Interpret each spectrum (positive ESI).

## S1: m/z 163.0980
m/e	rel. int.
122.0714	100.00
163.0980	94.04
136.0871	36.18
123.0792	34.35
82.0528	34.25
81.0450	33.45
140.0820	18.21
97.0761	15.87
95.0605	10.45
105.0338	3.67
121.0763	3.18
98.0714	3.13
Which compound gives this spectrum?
Fragment formulas: 136.0871 C7H10N3+, 122.0714 C6H8N3+, 81.0450 C4H5N2+. Composition C8H11N4+; not identified further. Estimated probability 1.00. Retention 706 s.

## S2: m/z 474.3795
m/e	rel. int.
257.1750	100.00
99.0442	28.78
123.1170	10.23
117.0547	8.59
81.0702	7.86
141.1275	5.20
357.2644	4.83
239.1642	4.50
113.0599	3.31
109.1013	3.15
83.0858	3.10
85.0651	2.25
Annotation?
Fragment formulas: 257.1750 C14H25O4+, 123.1170 C9H15+, 117.0547 C5H9O3+, 99.0442 C5H7O2+. Composition C26H52NO6+; not identified further. Estimated probability 0.96. Retention 682 s.

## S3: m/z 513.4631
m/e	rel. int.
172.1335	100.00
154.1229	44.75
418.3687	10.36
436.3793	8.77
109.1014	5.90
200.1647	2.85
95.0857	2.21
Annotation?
Composition C30H61N2O4+; not identified further. Estimated probability 0.97. Retention 693 s.

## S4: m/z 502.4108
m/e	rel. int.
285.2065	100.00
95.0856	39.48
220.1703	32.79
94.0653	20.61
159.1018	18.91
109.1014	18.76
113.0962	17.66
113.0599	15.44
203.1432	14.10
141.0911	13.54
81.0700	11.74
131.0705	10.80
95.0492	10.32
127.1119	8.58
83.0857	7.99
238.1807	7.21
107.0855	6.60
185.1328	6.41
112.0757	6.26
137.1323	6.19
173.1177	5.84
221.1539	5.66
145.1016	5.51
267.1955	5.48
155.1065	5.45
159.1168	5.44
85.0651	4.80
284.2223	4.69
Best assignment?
Fragment formulas: 285.2065 C16H29O4+, 220.1703 C14H22NO+, 159.1018 C8H15O3+, 113.0962 C7H13O+, 109.1014 C8H13+, 95.0856 C7H11+. Composition C28H56NO6+; not identified further. Estimated probability 0.99. Retention 699 s.

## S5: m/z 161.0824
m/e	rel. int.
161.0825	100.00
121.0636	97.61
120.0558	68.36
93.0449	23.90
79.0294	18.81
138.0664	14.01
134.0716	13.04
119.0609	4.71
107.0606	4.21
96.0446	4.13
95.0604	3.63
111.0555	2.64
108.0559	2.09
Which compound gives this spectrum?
Peaks explained: 134.0716 C7H8N3+, 120.0558 C6H6N3+, 119.0609 C7H7N2+, 107.0606 C6H7N2+, 93.0449 C5H5N2+, 79.0294 C4H3N2+. Composition C8H9N4+; not identified further. Estimated probability 1.00. Retention 700 s.

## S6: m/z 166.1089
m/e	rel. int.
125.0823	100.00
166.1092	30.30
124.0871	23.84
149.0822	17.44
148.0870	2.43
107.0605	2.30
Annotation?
Fragments: 149.0822 C7H9N4+, 125.0823 C5H9N4+, 124.0871 C6H10N3+. Composition C7H12N5+; not identified further. Estimated probability 1.00. Retention 691 s.

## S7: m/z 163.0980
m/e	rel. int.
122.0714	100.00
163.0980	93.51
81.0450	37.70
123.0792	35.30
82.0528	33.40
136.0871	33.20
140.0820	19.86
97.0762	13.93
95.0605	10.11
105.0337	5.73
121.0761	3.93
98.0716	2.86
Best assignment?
Fragments: 136.0871 C7H10N3+, 122.0714 C6H8N3+, 81.0450 C4H5N2+. Composition C8H11N4+; not identified further. Estimated probability 1.00. Retention 694 s.

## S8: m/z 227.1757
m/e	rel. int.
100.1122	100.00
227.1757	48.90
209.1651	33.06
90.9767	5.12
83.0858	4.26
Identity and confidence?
Main product ions: 209.1651 C12H21N2O+, 100.1122 C6H14N+, 83.0858 C6H11+. Composition C12H23N2O2+; not identified further. Estimated probability 1.00. Retention 703 s.

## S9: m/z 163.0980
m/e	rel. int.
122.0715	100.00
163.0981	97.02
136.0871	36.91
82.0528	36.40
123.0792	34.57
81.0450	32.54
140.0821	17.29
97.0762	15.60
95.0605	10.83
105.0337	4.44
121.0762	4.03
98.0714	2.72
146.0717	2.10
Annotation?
Peaks explained: 136.0871 C7H10N3+, 122.0715 C6H8N3+, 81.0450 C4H5N2+. Composition C8H11N4+; not identified further. Estimated probability 1.00. Retention 700 s.

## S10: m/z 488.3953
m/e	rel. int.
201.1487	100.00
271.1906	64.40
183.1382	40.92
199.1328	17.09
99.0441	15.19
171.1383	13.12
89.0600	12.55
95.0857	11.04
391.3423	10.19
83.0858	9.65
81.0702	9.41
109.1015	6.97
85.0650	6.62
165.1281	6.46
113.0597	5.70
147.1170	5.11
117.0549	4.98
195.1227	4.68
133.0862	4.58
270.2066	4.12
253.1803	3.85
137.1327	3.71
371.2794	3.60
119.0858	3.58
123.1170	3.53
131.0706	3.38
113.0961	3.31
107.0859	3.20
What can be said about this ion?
Fragment formulas: 271.1906 C15H27O4+, 201.1487 C11H21O3+, 183.1382 C11H19O2+. Composition C27H54NO6+; not identified further. Estimated probability 0.92. Retention 695 s.

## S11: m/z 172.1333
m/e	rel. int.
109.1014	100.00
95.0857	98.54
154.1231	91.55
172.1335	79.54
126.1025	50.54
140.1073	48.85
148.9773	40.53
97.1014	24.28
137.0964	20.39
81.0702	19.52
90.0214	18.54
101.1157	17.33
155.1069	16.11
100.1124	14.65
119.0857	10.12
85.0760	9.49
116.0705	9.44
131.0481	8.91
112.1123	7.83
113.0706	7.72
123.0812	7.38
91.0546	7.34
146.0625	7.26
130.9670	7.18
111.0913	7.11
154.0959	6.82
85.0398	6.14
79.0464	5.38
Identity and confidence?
Assigned ions: 154.1231 C9H16NO+, 140.1073 C8H14NO+, 137.0964 C9H13O+, 109.1014 C8H13+, 97.1014 C7H13+, 95.0857 C7H11+. Composition C9H18NO2+; not identified further. Estimated probability 1.00. Retention 694 s.

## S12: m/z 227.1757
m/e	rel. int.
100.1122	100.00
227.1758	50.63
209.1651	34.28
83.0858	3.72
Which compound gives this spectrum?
Fragments: 209.1651 C12H21N2O+, 100.1122 C6H14N+. Composition C12H23N2O2+; not identified further. Estimated probability 1.00. Retention 697 s.

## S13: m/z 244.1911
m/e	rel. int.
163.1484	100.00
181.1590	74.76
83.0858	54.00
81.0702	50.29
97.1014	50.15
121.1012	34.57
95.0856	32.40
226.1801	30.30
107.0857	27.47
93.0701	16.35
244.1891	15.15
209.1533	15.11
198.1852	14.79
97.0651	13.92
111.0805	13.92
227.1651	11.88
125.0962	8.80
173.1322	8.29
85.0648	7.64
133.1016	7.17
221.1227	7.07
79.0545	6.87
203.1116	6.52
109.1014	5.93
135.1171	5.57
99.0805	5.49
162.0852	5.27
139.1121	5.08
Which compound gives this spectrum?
Assigned ions: 181.1590 C12H21O+, 163.1484 C12H19+, 83.0858 C6H11+. Composition C13H26NO3+; not identified further. Estimated probability 1.00. Retention 688 s.

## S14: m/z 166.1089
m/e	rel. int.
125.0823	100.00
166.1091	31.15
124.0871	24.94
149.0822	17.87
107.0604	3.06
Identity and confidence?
Fragments: 149.0822 C7H9N4+, 125.0823 C5H9N4+, 124.0871 C6H10N3+. Composition C7H12N5+; not identified further. Estimated probability 1.00. Retention 705 s.

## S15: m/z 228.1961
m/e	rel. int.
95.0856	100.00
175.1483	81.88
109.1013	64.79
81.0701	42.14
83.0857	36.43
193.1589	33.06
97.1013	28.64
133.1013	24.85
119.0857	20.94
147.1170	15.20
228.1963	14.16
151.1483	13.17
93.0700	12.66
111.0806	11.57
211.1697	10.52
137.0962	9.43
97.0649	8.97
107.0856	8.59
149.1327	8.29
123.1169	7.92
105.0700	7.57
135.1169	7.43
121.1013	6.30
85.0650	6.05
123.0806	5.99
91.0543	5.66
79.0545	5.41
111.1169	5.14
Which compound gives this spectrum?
Main product ions: 175.1483 C13H19+, 95.0856 C7H11+. Composition C13H26NO2+; not identified further. Likely class: Fatty Acyls. Estimated probability 1.00. Retention 687 s.

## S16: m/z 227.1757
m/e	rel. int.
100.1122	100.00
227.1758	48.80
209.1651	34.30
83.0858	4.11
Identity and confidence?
Peaks explained: 209.1651 C12H21N2O+, 100.1122 C6H14N+, 83.0858 C6H11+. Composition C12H23N2O2+; not identified further. Estimated probability 1.00. Retention 685 s.

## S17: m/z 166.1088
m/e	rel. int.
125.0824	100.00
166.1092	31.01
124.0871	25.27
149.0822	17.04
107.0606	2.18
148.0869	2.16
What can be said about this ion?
Main product ions: 149.0822 C7H9N4+, 125.0824 C5H9N4+, 124.0871 C6H10N3+. Composition C7H12N5+; not identified further. Estimated probability 1.00. Retention 698 s.

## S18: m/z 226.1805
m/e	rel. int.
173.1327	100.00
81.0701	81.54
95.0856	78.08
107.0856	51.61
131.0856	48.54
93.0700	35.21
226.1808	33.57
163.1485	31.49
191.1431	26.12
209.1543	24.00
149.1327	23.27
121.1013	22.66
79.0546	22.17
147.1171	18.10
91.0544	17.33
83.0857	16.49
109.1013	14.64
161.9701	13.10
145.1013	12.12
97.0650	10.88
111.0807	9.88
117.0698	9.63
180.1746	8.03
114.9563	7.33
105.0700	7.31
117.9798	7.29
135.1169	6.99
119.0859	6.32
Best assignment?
Assigned ions: 173.1327 C13H17+, 131.0856 C10H11+, 107.0856 C8H11+, 95.0856 C7H11+, 93.0700 C7H9+, 81.0701 C6H9+. Level 3: related to the [M+H-H2O]+ ion of Brassylic acid, O=C(O)CCCCCCCCCCCC(=O)O, with +HN -O (-0.9840 Da). 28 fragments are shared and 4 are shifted. That gives C13H24NO2+. Probably O replaced by NH (such as acid to amide); the site is not known. The scaffold is a hypothesis. Retention 684 s.

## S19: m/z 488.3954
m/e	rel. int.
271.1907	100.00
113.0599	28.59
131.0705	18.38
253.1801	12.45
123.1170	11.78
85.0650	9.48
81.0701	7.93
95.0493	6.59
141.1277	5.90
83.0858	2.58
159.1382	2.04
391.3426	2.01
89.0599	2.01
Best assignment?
Fragment formulas: 271.1907 C15H27O4+, 113.0599 C6H9O2+. Composition C27H54NO6+; not identified further. Likely class: Fatty Acyls. Estimated probability 0.97. Retention 689 s.

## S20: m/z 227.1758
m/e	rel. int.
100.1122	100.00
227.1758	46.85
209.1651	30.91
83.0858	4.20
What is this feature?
Fragment formulas: 209.1651 C12H21N2O+, 100.1122 C6H14N+, 83.0858 C6H11+. Composition C12H23N2O2+; not identified further. Estimated probability 1.00. Retention 691 s.

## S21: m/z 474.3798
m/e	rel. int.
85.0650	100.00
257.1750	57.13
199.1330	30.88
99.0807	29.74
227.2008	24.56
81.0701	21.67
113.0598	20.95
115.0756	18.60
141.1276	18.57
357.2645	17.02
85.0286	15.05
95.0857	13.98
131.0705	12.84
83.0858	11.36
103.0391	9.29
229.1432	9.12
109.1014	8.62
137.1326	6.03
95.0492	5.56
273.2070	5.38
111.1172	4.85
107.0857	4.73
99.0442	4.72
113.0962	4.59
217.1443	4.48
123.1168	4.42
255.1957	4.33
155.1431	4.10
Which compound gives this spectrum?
Ion formula probably C26H52NO6+. Estimated probability 0.84. Retention 691 s.

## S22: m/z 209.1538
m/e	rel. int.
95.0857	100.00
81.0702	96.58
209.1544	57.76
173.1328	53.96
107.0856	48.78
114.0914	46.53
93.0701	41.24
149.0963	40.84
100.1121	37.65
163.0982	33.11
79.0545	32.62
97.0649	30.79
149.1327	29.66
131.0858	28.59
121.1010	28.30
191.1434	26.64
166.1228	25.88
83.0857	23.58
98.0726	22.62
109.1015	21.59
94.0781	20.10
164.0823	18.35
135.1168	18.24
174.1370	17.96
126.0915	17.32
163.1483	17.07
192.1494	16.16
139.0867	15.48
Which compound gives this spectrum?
Fragments: 173.1328 C13H17+, 95.0857 C7H11+, 81.0702 C6H9+. Composition C13H21O2+; not identified further. Estimated probability 0.99. Retention 684 s.

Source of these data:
Source given for the study: environmental samples
Mass spectrometer: Q Exactive
Study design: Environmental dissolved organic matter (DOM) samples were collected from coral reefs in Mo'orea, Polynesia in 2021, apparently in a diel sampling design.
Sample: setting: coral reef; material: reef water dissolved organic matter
Study: Moorea2021 Diel PearlJam Recharge
